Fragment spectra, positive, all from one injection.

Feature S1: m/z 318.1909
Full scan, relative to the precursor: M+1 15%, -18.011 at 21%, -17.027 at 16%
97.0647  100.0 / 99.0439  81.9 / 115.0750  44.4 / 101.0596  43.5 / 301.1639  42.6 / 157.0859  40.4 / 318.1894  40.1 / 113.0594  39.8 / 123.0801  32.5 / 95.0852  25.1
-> Peaks explained: 99.0439 C5H7O2+, 97.0647 C6H9O+. Likely formula C15H24O6 ([M+NH4]+, ion C15H28NO6+). Retention 236 s. Collision energy 32.

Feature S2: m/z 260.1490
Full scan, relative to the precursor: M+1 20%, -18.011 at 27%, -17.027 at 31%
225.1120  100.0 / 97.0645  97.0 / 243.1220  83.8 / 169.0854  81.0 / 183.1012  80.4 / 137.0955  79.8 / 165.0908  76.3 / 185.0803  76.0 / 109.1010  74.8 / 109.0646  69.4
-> Fragments: 225.1120 C12H17O4+, 97.0645 C6H9O+. Likely formula C12H18O5 ([M+NH4]+, ion C12H22NO5+). Retention 236 s. Collision energy 32.

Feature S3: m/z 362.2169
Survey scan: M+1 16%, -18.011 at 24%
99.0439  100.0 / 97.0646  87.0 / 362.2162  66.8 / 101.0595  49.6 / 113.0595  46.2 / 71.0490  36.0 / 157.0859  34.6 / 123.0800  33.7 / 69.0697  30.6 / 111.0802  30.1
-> Main product ions: 113.0595 C6H9O2+, 101.0595 C5H9O2+, 99.0439 C5H7O2+, 97.0646 C6H9O+. Ion formula probably C17H32NO7+. Retention 236 s. Collision energy 32.

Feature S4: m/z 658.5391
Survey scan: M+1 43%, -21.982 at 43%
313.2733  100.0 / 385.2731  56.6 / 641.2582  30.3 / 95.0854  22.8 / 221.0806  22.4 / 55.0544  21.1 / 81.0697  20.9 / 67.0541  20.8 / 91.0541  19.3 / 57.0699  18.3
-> Peaks explained: 385.2731 C25H37O3+, 313.2733 C19H37O3+, 221.0806 C12H13O4+, 95.0854 C7H11+, 81.0697 C6H9+, 55.0544 C4H7+. Lipid: DG 16:0_22:6 (C41H68O5, [M+NH4]+). Retention 237 s. Collision energy 32.

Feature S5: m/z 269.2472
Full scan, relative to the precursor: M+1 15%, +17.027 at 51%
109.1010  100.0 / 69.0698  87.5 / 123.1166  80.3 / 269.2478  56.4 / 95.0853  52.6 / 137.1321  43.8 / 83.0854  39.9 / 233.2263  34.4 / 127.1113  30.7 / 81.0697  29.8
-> Peaks explained: 233.2263 C17H29+, 137.1321 C10H17+, 109.1010 C8H13+, 95.0853 C7H11+, 83.0854 C6H11+, 69.0698 C5H9+. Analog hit: FA 18:1 | [M+H]+ | delta -14.0157 | -CH2. 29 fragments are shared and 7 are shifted. So [M+H]+ of C17H32O2. Reads as one CH2 fewer (demethylated form or lower homolog). Treat the relationship as a lead only. Retention 237 s. Collision energy 32.

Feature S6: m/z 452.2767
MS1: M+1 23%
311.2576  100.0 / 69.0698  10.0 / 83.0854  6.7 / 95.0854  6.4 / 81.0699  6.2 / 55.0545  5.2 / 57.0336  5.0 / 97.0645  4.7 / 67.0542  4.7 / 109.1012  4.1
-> Assigned ions: 311.2576 C19H35O3+, 95.0854 C7H11+, 83.0854 C6H11+, 81.0699 C6H9+, 69.0698 C5H9+, 55.0545 C4H7+. [M+H]+ of LPE 16:1, C21H42NO7P (rule-based lipid annotation). Retention 238 s. Collision energy 32.

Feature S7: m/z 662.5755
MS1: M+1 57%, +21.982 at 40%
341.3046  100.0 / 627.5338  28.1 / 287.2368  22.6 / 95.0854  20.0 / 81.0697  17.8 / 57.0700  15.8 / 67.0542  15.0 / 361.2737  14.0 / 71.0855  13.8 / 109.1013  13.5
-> Fragment formulas: 627.5338 C41H71O4+, 341.3046 C21H41O3+. [M+NH4]+ of DG 18:0_20:4, C41H72O5 (rule-based lipid annotation). Retention 238 s. Collision energy 32.

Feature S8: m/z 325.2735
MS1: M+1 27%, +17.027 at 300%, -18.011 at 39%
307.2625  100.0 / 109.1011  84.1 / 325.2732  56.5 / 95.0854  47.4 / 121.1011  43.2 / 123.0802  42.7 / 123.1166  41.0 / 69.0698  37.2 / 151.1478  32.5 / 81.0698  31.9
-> Peaks explained: 307.2625 C20H35O2+, 109.1011 C8H13+. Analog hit: FA 18:1 | [M+H]+ | delta +42.0106 | +C2H2O. 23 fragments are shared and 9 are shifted. Likely C20H36O3, observed as [M+H]+. The link is tentative. Retention 239 s. Collision energy 32.

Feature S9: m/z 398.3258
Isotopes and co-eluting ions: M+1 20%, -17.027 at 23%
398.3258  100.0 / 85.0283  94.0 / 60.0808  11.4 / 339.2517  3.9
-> Fragment formulas: 339.2517 C20H35O4+, 85.0283 C4H5O2+, 60.0808 C3H10N+. Lipid: CAR 16:1 (C23H43NO4, [M+H]+). Retention 239 s. Collision energy 32.

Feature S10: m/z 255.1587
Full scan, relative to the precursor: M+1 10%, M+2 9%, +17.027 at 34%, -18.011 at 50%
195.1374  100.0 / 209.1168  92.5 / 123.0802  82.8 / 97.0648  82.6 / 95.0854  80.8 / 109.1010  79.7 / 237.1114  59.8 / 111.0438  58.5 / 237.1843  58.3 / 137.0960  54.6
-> The ion is C14H23O4+. Another ion of the same compound would help confirm this. Retention 239 s. Collision energy 32.

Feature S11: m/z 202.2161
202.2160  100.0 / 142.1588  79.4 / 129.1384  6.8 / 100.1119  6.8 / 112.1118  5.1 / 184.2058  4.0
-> Peaks explained: 142.1588 C9H20N+, 100.1119 C6H14N+. Likely formula C12H27NO ([M+H]+, ion C12H28NO+). Likely class: Organonitrogen compounds. Retention 240 s. Collision energy 32.
Candidates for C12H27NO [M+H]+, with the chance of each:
- 4-(dibutylamino)butan-2-ol, CCCCN(CCCC)CCC(C)O (in silico): 0.16
- other: 0.84

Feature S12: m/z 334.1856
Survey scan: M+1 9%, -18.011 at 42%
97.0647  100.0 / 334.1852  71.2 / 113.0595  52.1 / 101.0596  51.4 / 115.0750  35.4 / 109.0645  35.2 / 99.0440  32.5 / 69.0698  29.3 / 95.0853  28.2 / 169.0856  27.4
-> Fragment formulas: 115.0750 C6H11O2+, 113.0595 C6H9O2+, 109.0645 C7H9O+, 101.0596 C5H9O2+, 99.0440 C5H7O2+, 97.0647 C6H9O+. The ion is C15H28NO7+. Retention 240 s. Collision energy 32.

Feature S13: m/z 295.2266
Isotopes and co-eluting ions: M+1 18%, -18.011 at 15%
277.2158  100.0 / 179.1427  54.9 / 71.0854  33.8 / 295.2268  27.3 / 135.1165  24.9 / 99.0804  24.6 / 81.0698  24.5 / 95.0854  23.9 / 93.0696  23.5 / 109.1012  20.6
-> Fragment formulas: 277.2158 C18H29O2+, 179.1427 C12H19O+. Likely formula C18H30O3 ([M+H]+, ion C18H31O3+). Retention 241 s. Collision energy 32.

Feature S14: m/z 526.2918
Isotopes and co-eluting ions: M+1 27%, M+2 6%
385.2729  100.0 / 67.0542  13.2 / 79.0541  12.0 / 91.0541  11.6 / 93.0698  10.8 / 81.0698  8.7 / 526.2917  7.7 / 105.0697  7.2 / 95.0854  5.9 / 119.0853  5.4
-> Fragment formulas: 93.0698 C7H9+, 91.0541 C7H7+, 79.0541 C6H7+, 67.0542 C5H7+. Level 3: LPE 22:6 | C27H44NO7P | [M+H]+. The chain is known only by its carbons and double bonds. Retention 241 s. Collision energy 32.

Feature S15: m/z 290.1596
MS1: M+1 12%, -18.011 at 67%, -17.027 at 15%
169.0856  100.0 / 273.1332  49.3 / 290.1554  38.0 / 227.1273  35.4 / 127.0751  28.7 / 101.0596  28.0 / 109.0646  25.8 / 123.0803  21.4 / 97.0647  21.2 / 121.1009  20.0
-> Main product ions: 273.1332 C13H21O6+, 227.1273 C12H19O4+, 169.0856 C9H13O3+. The ion is C13H24NO6+. Retention 241 s. Collision energy 32.

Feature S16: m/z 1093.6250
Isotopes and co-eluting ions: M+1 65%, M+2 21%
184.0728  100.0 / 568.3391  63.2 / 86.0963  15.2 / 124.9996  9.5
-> No confident match or formula. Retention 243 s. Collision energy 32.

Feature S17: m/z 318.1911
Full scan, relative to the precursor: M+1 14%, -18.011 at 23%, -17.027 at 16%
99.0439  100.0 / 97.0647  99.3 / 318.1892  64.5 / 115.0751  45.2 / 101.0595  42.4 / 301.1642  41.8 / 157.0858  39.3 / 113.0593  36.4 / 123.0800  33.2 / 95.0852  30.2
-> Assigned ions: 115.0751 C6H11O2+, 101.0595 C5H9O2+, 99.0439 C5H7O2+, 97.0647 C6H9O+. The ion is C15H28NO6+. Retention 244 s. Collision energy 32.

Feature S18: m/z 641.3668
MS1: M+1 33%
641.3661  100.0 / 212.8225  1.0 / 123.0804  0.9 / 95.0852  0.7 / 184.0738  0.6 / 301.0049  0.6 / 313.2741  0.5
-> Unknown. Retention 244 s. Collision energy 32.

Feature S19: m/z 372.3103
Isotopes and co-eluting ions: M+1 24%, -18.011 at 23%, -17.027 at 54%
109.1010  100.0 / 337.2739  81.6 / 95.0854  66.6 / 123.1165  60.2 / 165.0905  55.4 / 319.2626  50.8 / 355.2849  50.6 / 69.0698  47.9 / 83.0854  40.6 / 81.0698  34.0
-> Fragments: 337.2739 C21H37O3+, 109.1010 C8H13+, 95.0854 C7H11+. The ion is C21H42NO4+. Retention 244 s. Collision energy 32.

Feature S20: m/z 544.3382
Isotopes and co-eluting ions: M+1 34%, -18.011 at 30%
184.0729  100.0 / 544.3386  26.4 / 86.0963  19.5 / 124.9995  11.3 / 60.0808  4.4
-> Main product ions: 184.0729 C5H15NO4P+, 124.9995 C2H6O4P+, 86.0963 C5H12N+, 60.0808 C3H10N+. Level 3: LPC 20:4 | C28H50NO7P | [M+H]+. The chain is known only by its carbons and double bonds. Retention 245 s. Collision energy 32.

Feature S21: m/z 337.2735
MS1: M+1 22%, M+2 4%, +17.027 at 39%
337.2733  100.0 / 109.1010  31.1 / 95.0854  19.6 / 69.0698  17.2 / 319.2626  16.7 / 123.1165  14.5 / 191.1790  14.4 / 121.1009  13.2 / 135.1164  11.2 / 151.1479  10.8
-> Peaks explained: 109.1010 C8H13+, 95.0854 C7H11+. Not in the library, but it fragments like FA 18:2 offset by +56.0262 = +C3H4O. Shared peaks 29, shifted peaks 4. Formula C21H36O3, [M+H]+. The formula is firmer than the structure. May be an in-source fragment of S19. Retention 245 s. Collision energy 32.

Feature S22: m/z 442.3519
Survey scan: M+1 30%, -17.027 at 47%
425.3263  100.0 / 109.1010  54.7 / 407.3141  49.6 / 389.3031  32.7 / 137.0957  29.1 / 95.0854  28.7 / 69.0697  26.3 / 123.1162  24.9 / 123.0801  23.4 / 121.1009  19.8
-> Assigned ions: 425.3263 C25H45O5+, 109.1010 C8H13+. Likely formula C25H44O5 ([M+NH4]+, ion C25H48NO5+). Retention 245 s. Collision energy 32.

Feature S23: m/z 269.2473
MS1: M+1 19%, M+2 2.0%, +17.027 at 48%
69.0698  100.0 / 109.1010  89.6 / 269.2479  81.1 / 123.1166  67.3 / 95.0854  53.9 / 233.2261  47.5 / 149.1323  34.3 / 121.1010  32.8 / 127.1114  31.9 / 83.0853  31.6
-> Fragments: 233.2261 C17H29+, 109.1010 C8H13+, 95.0854 C7H11+, 69.0698 C5H9+. The ion is C17H33O2+. Retention 246 s. Collision energy 32.

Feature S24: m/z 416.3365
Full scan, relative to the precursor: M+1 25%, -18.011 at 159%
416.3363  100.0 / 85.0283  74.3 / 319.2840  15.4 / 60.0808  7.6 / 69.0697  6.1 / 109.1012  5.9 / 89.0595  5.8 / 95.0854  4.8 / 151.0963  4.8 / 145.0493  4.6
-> Fragments: 319.2840 C18H39O4+, 109.1012 C8H13+, 95.0854 C7H11+, 85.0283 C4H5O2+, 69.0697 C5H9+, 60.0808 C3H10N+. Level 3: CAR 16:0;O | C23H45NO5 | [M+H]+. Retention 246 s. Collision energy 32.

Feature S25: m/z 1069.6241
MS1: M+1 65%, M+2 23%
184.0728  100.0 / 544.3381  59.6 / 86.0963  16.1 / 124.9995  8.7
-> No annotation. Retention 246 s. Collision energy 32.

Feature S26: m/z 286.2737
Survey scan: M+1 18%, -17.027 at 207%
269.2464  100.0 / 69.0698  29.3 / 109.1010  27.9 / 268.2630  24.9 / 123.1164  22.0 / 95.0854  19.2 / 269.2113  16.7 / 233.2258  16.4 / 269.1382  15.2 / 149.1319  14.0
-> Assigned ions: 269.2464 C17H33O2+, 109.1010 C8H13+, 69.0698 C5H9+. The ion is C17H36NO2+. Retention 246 s. Collision energy 32.

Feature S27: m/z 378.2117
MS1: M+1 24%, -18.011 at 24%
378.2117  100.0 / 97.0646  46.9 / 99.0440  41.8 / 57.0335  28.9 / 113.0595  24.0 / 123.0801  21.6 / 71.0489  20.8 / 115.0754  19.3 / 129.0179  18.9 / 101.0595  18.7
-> Fragment formulas: 115.0754 C6H11O2+, 113.0595 C6H9O2+, 99.0440 C5H7O2+, 97.0646 C6H9O+, 71.0489 C4H7O+, 57.0335 C3H5O+. The ion is C17H32NO8+. Retention 247 s. Collision energy 32.
Candidates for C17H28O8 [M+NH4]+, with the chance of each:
- C(OCC(COCC1CO1)(COCC1CO1)COCC1CO1)C1CO1: 0.12
- other: 0.88

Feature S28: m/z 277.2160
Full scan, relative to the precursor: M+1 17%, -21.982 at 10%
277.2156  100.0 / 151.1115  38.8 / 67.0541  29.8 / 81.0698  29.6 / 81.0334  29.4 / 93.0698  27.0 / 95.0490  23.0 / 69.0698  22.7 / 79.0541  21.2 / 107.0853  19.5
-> Main product ions: 151.1115 C10H15O+, 81.0698 C6H9+, 81.0334 C5H5O+, 67.0541 C5H7+. The ion is C18H29O2+. Possibly formed in the source. Retention 247 s. Collision energy 32.

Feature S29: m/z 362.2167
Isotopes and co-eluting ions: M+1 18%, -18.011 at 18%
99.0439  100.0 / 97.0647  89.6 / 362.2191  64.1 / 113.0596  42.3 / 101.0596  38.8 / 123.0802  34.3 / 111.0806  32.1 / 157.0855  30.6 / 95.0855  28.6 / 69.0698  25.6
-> Fragments: 157.0855 C8H13O3+, 113.0596 C6H9O2+, 111.0806 C7H11O+, 101.0596 C5H9O2+, 99.0439 C5H7O2+, 97.0647 C6H9O+. Ion formula probably C17H32NO7+. Retention 248 s. Collision energy 32.
Candidates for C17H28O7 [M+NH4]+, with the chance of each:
- Monic acid A, CC(=CC(=O)O)CC1OCC(CC2OC2C(C)C(C)O)C(O)C1O: 0.15
- other: 0.85

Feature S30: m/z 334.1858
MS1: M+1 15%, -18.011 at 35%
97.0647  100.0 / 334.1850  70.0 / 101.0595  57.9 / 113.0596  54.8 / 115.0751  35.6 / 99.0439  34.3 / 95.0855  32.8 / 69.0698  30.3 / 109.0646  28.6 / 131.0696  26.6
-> Fragments: 113.0596 C6H9O2+, 101.0595 C5H9O2+, 97.0647 C6H9O+. The ion is C15H28NO7+. Retention 248 s. Collision energy 32.

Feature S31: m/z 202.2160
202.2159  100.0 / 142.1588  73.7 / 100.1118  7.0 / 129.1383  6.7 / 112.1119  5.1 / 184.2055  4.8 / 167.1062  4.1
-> Assigned ions: 184.2055 C12H26N+, 142.1588 C9H20N+, 100.1118 C6H14N+. Likely formula C12H27NO ([M+H]+, ion C12H28NO+). Likely class: Organonitrogen compounds. Retention 249 s. Collision energy 32.
Candidates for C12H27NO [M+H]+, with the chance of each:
- 4-(dibutylamino)butan-2-ol, CCCCN(CCCC)CCC(C)O (in silico): 0.16
- other: 0.84

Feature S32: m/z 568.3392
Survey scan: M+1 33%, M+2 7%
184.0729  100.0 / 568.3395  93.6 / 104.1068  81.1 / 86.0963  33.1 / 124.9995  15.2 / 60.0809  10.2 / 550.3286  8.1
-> Fragments: 184.0729 C5H15NO4P+, 104.1068 C5H14NO+. Fragments are those of a lysophosphatidylcholine. Mass fits LPC 22:6, C30H50NO7P, as [M+H]+. Retention 249 s. Collision energy 32.

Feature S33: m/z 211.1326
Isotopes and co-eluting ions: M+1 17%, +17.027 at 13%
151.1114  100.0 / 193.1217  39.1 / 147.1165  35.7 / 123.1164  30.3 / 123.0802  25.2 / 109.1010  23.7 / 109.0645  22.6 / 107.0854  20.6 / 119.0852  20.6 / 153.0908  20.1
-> Fragment formulas: 193.1217 C12H17O2+, 151.1114 C10H15O+, 147.1165 C11H15+, 109.1010 C8H13+. The ion is C12H19O3+. Retention 250 s. Collision energy 32.

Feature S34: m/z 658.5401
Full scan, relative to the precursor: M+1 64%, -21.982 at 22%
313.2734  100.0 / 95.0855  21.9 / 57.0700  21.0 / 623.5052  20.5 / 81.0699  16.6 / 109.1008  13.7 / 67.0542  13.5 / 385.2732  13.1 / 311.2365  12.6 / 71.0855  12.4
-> Fragments: 313.2734 C19H37O3+, 95.0855 C7H11+, 57.0700 C4H9+. Level 3: DG 16:0_22:6 | C41H68O5 | [M+NH4]+. Retention 251 s. Collision energy 32.

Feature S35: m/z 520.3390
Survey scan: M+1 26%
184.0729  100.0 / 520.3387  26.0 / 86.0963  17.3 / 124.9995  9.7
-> Fragment formulas: 184.0729 C5H15NO4P+, 124.9995 C2H6O4P+, 86.0963 C5H12N+. The ion is C26H51NO7P+. Likely class: Glycerophospholipids. Retention 251 s. Collision energy 32.

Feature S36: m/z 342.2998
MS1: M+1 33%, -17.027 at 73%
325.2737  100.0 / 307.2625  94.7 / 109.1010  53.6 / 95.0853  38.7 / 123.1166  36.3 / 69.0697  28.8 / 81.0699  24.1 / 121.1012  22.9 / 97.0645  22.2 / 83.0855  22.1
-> Main product ions: 325.2737 C20H37O3+, 307.2625 C20H35O2+, 109.1010 C8H13+, 95.0853 C7H11+, 81.0699 C6H9+, 69.0697 C5H9+. Likely formula C20H36O3 ([M+NH4]+, ion C20H40NO3+). Retention 252 s. Collision energy 32.

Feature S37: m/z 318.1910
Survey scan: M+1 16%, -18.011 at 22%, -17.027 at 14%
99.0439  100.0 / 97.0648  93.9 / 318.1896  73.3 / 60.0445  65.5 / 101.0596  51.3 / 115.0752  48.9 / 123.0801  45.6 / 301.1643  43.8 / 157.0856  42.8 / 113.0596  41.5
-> Assigned ions: 99.0439 C5H7O2+, 97.0648 C6H9O+. The ion is C15H28NO6+. Retention 252 s. Collision energy 32.

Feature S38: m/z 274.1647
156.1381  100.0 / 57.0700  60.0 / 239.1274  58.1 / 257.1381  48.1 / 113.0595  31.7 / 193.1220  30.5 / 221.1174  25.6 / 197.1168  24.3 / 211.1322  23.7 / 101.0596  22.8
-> Peaks explained: 156.1381 C9H18NO+, 57.0700 C4H9+. The ion is C13H24NO5+. Retention 253 s. Collision energy 32.

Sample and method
Species: Mus musculus
MS platform: Thermo Q Exactive HF hybrid Orbitrap
Material: liver
Medium: standard chow diet
Data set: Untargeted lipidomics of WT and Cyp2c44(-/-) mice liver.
